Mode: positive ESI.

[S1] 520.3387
86.0952 2
99.0776 3
104.1059 11 C5H14NO+
125.0954 4 C8H13O+
137.1306 2
149.0647 2
157.1204 3
162.1630 2
165.0862 2
167.0709 2
167.1452 2
175.9951 2
184.0734 69 C5H15NO4P+
185.0751 5
219.1129 2
233.1940 2
235.2425 2
240.1038 2
258.1129 2
265.1424 2
317.2059 2
331.2155 3
335.2166 3
337.2724 3 C21H37O3+
338.2687 2
405.2646 2
423.2722 2
485.3261 3
502.3374 4
503.3270 3
504.3380 2
517.3145 7
517.3801 5
518.3391 3
518.3865 3
520.3393 100 precursor
lysophosphatidylcholine; LPC 18:2; C26H50NO7P; [M+H]+. Retention time: 356 s.

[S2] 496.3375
86.0960 2
99.0805 2
104.1068 18 C5H14NO+
105.1106 2
124.9987 3 C2H6O4P+
133.0848 2
159.1162 2
183.0971 2
184.0732 72 C5H15NO4P+
185.0772 7
189.1132 2
227.1226 2
231.1832 2
281.1448 2
313.2716 3 C19H37O3+
343.1786 2
415.7662 1
460.3111 1
461.2851 2
478.3297 8 C24H49NO6P+ loss of H2O
479.3264 4
481.2746 2
481.3764 1
494.2798 2
494.3261 3
496.3378 100 precursor
Fragments are those of a lysophosphatidylcholine. Mass fits LPC 16:0, C24H50NO7P, as [M+H]+. Branching and the place of the chain on the backbone are not determined. Retention time: 367 s.

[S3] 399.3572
296.2957 100 C19H38NO+
297.2974 21
298.3063 3
380.3047 3
399.3589 21 precursor
Ion C23H47N2O3+, likely [M+H]+ of C23H46N2O3; structure open. Likely class: Carboxylic acids and derivatives. (p = 0.93). Retention time: 368 s.
Candidates for C23H46N2O3 [M+H]+, with the chance of each: pendecamaine, CCCCCCCCCCCCCCCC(=O)NCCC[N+](C)(C)CC(=O)[O-] (0.62) | not listed (0.38)

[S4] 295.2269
95.0486 4
99.0800 5 C6H11O+
105.0701 4
107.0862 3
111.0782 3
121.1026 3
125.1112 2
131.0869 2
133.1000 9 C10H13+
141.1267 3
151.1090 11
162.1369 2
179.1407 10
199.1513 3
207.1361 3
209.1517 3
221.1548 2
231.2079 2
276.2008 2
277.2162 100 C18H29O2+ loss of H2O
278.2193 11
279.2455 3
293.2105 4
295.2247 23 precursor
Ion C18H31O3+, likely [M+H]+ of C18H30O3; structure open. (p = 0.91). Retention time: 381 s.

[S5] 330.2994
105.0330 5
117.0553 3
120.1015 8 C5H14NO2+
149.0592 25
227.1995 2
254.2475 100 C16H32NO+ loss of C3H8O2
255.2510 26
295.2671 3
330.2999 32 precursor
Ion C19H40NO3+, likely [M+H]+ of C19H39NO3; structure open. (p = 0.96). Retention time: 395 s.

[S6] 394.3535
89.0597 4
133.0868 11
177.1122 5
195.1238 24 C8H19O5+
196.1257 4
377.3266 100 C21H45O5+ loss of NH3
378.3300 23
379.3312 4
394.3559 4 precursor
Ion C21H48NO5+, likely [M+NH4]+ of C21H44O5; structure open. Likely class: Organooxygen compounds. (p = 0.90). Retention time: 411 s.
Candidates for C21H44O5 [M+NH4]+, with the chance of each: 2-[2-[2-(2-tridecoxyethoxy)ethoxy]ethoxy]ethanol, CCCCCCCCCCCCCOCCOCCOCCOCCO (0.25) | 2-[2-[2-[2-(11-methyldodecoxy)ethoxy]ethoxy]ethoxy]ethanol, CC(C)CCCCCCCCCCOCCOCCOCCOCCO (0.03) | not listed (0.72)

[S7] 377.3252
85.0995 5
89.0600 21
97.1025 4
99.1178 8 C7H15+
107.0688 9
112.0484 3
113.1312 4
117.0957 4
127.1454 3
133.0847 35
133.1294 3
134.0881 4
143.0920 3
151.0967 3
152.1035 3
167.0407 2
177.1109 12
181.1025 4
195.1221 70 C8H19O5+
196.1289 3
205.0968 3
250.0964 2
255.2236 3
261.1786 3
265.2508 3
289.2759 2
319.2551 3
319.2756 5
351.0179 3
351.1171 3
363.2542 4
363.3104 100 C20H43O5+ loss of CH2
363.3552 5
375.1967 5
375.2340 4
377.3246 82 precursor
Ion C21H45O5+, likely [M+H]+ of C21H44O5; structure open. Likely class: Organooxygen compounds. (p = 0.93). Retention time: 417 s.
Candidates for C21H44O5 [M+H]+, with the chance of each: 2-[2-[2-(2-tridecoxyethoxy)ethoxy]ethoxy]ethanol, CCCCCCCCCCCCCOCCOCCOCCOCCO (0.35) | not listed (0.65)

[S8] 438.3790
89.0608 3
133.0856 9
177.1116 4
239.1492 17 C10H23O6+
421.3522 100 C23H49O6+ loss of NH3
422.3553 24
423.3598 3
438.3795 14 precursor
Ion C23H52NO6+, likely [M+NH4]+ of C23H48O6; structure open. Likely class: Organooxygen compounds. (p = 0.97). Retention time: 435 s.
Candidates for C23H48O6 [M+NH4]+, with the chance of each: 2-[2-[2-[2-(2-tridecoxyethoxy)ethoxy]ethoxy]ethoxy]ethanol, CCCCCCCCCCCCCOCCOCCOCCOCCOCCO (0.37) | CCCCCCCCCCC(C)COCCOCCOCCOCCOCCO (in silico) (0.03) | not listed (0.60)

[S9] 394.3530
89.0592 3
133.0855 12
177.1121 5
195.1221 28 C8H19O5+
196.1261 2
377.3267 100 C21H45O5+ loss of NH3
378.3287 23
379.3337 4
394.3513 3 precursor
Ion C21H48NO5+, likely [M+NH4]+ of C21H44O5; structure open. Likely class: Organooxygen compounds. (p = 0.92). Retention time: 436 s.
Candidates for C21H44O5 [M+NH4]+, with the chance of each: 2-[2-[2-(2-tridecoxyethoxy)ethoxy]ethoxy]ethanol, CCCCCCCCCCCCCOCCOCCOCCOCCO (0.26) | 2-[2-[2-[2-(11-methyldodecoxy)ethoxy]ethoxy]ethoxy]ethanol, CC(C)CCCCCCCCCCOCCOCCOCCOCCO (0.03) | not listed (0.71)

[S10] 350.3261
89.0594 9
107.0694 4
113.1320 3
133.0861 10
151.0965 64 C6H15O4+
152.1026 5
183.2107 2
271.2605 4
333.3004 100 C19H41O4+ loss of NH3
334.3042 14
350.3289 2 precursor
Ion C19H44NO4+, likely [M+NH4]+ of C19H40O4; structure open. (p = 0.99). Retention time: 437 s.
Candidates for C19H40O4 [M+NH4]+, with the chance of each: 2-[2-(2-tridecoxyethoxy)ethoxy]ethanol, CCCCCCCCCCCCCOCCOCCOCCO (0.50) | 2-[2-[2-(11-methyldodecoxy)ethoxy]ethoxy]ethanol, CC(C)CCCCCCCCCCOCCOCCOCCO (0.08) | not listed (0.42)

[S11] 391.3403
81.0671 3
83.0867 2
87.0407 5
89.0596 36
91.0618 3
99.1149 2
107.0702 6 C4H11O3+
111.1145 2
127.1513 2
133.0856 38
139.1442 2
149.0188 2
151.0976 4
177.1133 17
178.1125 3
195.1237 78 C8H19O5+
196.1243 5
197.1251 3
197.2244 2
213.9509 2
270.2583 2
285.2803 6 C18H37O2+
355.2109 2
357.2729 3
371.3141 2
375.3216 3
389.1968 3
389.2497 30
391.3427 100 precursor
Ion C22H47O5+, likely [M+H]+ of C22H46O5; structure open. Likely class: Organooxygen compounds. (p = 0.94). Retention time: 457 s.
Candidates for C22H46O5 [M+H]+, with the chance of each: 2-[2-[2-(2-tetradecoxyethoxy)ethoxy]ethoxy]ethanol, CCCCCCCCCCCCCCOCCOCCOCCOCCO (0.48) | not listed (0.52)

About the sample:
Study organism: Homo sapiens
MS platform: maXis
Preparation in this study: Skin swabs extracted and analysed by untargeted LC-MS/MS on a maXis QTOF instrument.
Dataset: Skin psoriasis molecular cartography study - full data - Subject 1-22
Tags: Skin, Psoriasis
